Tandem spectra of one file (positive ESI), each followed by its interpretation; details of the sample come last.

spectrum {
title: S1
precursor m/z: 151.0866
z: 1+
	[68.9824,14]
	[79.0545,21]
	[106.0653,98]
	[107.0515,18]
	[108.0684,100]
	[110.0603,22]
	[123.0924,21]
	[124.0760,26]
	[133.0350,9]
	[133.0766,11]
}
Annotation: Likely formula C8H10N2O ([M+H]+, ion C8H11N2O+). Confidence 0.94. Retention time: 265 s.
Peak formulas, by exact mass: m/z 79.0545 C6H7+; m/z 106.0653 C7H8N+; m/z 108.0684 C6H8N2+•; m/z 110.0603 C6H8NO+; m/z 123.0924 C7H11N2+; m/z 124.0760 C7H10NO+; m/z 133.0766 C8H9N2+

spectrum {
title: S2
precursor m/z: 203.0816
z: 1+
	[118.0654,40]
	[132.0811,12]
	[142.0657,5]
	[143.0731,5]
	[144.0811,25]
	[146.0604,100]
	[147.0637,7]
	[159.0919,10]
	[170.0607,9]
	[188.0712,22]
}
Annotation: The ion is C11H11N2O2+. Confidence 1.00. Retention time: 267 s.
Peak formulas, by exact mass: m/z 118.0654 C8H8N+; m/z 132.0811 C9H10N+; m/z 142.0657 C10H8N+; m/z 144.0811 C10H10N+; m/z 146.0604 C9H8NO+; m/z 159.0919 C10H11N2+

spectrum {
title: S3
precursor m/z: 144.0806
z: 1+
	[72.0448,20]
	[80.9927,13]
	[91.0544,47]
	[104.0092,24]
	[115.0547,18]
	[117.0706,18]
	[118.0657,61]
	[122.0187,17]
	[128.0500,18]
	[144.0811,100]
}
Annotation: The ion is C10H10N+. Confidence 1.00. Retention time: 279 s.
Peak formulas, by exact mass: m/z 91.0544 C7H7+; m/z 115.0547 C9H7+; m/z 117.0706 C9H9+; m/z 118.0657 C8H8N+; m/z 128.0500 C9H6N+; m/z 144.0811 C10H10N+ (precursor)

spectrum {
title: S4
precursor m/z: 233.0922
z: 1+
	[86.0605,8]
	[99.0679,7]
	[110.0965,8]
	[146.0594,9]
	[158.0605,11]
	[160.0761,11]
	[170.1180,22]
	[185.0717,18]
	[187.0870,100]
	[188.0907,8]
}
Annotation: Likely formula C12H12N2O3 ([M+H]+, ion C12H13N2O3+). Class: Carboxylic acids and derivatives. Confidence 0.98. Retention time: 279 s.
Peak formulas, by exact mass: m/z 86.0605 C4H8NO+; m/z 158.0605 C10H8NO+; m/z 160.0761 C10H10NO+; m/z 185.0717 C11H9N2O+; m/z 187.0870 C11H11N2O+
Structure candidates for C12H12N2O3 [M+H]+, most likely first: 2-oxospiro[1H-indole-3,4'-pyrrolidine]-2'-carboxylic acid, O=C(O)C1CC2(CN1)C(=O)Nc1ccccc12 (0.13); O=C1NCCC2c3c(cccc31)NC2C(=O)O (0.03); not listed (0.84)

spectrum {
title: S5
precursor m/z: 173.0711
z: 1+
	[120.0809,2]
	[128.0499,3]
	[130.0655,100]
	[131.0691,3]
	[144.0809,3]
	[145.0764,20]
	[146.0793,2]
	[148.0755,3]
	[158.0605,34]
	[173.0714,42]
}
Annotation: The ion is C10H9N2O+. Confidence 1.00. Retention time: 280 s.
Peak formulas, by exact mass: m/z 130.0655 C9H8N+; m/z 145.0764 C9H9N2+; m/z 173.0714 C10H9N2O+ (precursor)

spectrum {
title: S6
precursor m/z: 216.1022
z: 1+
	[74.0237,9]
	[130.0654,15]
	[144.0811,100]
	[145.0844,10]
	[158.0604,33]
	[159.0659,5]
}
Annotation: The ion is C13H14NO2+. Confidence 0.99. Retention time: 291 s.
Peak formulas, by exact mass: m/z 74.0237 C2H4NO2+; m/z 130.0654 C9H8N+; m/z 144.0811 C10H10N+; m/z 158.0604 C10H8NO+

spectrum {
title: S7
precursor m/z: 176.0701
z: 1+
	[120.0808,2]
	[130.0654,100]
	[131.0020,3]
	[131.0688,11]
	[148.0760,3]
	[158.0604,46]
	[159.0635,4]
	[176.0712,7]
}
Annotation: Likely formula C10H9NO2 ([M+H]+, ion C10H10NO2+). Confidence 0.94. Retention time: 301 s.
Peak formulas, by exact mass: m/z 130.0654 C9H8N+; m/z 158.0604 C10H8NO+; m/z 176.0712 C10H10NO2+ (precursor)

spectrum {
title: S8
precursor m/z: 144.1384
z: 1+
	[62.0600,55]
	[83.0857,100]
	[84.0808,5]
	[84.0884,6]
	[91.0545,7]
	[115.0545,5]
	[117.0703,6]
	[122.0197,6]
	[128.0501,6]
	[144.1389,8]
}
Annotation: Likely formula C8H17NO ([M+H]+, ion C8H18NO+). Confidence 0.97. Retention time: 306 s.
Peak formulas, by exact mass: m/z 62.0600 C2H8NO+; m/z 83.0857 C6H11+; m/z 84.0808 C5H10N+; m/z 144.1389 C8H18NO+ (precursor)
Structure candidates for C8H17NO [M+H]+, most likely first: 2-(cyclohexylamino)ethanol, OCCNC1CCCCC1 (0.11); not listed (0.89)

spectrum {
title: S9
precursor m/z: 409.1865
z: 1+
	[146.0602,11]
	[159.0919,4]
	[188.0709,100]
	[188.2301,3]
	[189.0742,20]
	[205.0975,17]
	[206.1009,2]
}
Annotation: The ion is C22H25N4O4+. Class: Indoles and derivatives. Confidence 0.99. Retention time: 336 s.
Peak formulas, by exact mass: m/z 146.0602 C9H8NO+; m/z 188.0709 C11H10NO2+; m/z 205.0975 C11H13N2O2+
Structure candidates for C11H12N2O2 [2M+H]+, most likely first: Tryptophan, NC(Cc1c[nH]c2ccccc12)C(=O)O (0.30); not listed (0.70)

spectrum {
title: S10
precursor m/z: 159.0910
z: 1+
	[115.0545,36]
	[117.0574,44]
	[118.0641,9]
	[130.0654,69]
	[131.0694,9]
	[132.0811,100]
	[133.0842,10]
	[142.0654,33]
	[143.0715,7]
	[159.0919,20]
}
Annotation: Likely formula C10H10N2 ([M+H]+, ion C10H11N2+). Confidence 0.94. Retention time: 338 s.
Peak formulas, by exact mass: m/z 115.0545 C9H7+; m/z 117.0574 C8H7N+•; m/z 130.0654 C9H8N+; m/z 132.0811 C9H10N+; m/z 142.0654 C10H8N+; m/z 159.0919 C10H11N2+ (precursor)
Structure candidates for C10H10N2 [M+H]+, most likely first: 1,2,3,4-tetrahydropyrrolo[2,3-b]indole, c1ccc2c3c([nH]c2c1)NCC3 (0.38); 3-(aziridin-2-yl)-1H-indole, c1ccc2c(C3CN3)c[nH]c2c1 (0.10); 2-(1H-indol-3-yl)ethanimine, N=CCc1c[nH]c2ccccc12 (0.06); not listed (0.46)

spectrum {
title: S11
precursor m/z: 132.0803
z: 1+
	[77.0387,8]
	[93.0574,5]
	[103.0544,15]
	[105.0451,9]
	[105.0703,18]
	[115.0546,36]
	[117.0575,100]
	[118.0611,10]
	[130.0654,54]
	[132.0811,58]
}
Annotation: The ion is C9H10N+. Possibly formed in the source. Confidence 1.00. Co-elutes with S10, which gives this ion as a fragment: possibly formed in the source. Retention time: 339 s.
Peak formulas, by exact mass: m/z 77.0387 C6H5+; m/z 103.0544 C8H7+; m/z 105.0703 C8H9+; m/z 115.0546 C9H7+; m/z 117.0575 C8H7N+•; m/z 132.0811 C9H10N+ (precursor)

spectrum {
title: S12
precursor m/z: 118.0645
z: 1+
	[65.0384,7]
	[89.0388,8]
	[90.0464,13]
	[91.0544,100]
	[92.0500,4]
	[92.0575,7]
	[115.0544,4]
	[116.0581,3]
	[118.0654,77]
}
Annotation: The ion is C8H8N+. Confidence 1.00. Retention time: 339 s.
Peak formulas, by exact mass: m/z 65.0384 C5H5+; m/z 89.0388 C7H5+; m/z 90.0464 C7H6+•; m/z 91.0544 C7H7+

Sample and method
MS platform: maXis
Preparation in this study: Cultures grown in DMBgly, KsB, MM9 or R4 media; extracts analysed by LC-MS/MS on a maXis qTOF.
Sample: medium: DMBgly; run type: medium control
Study: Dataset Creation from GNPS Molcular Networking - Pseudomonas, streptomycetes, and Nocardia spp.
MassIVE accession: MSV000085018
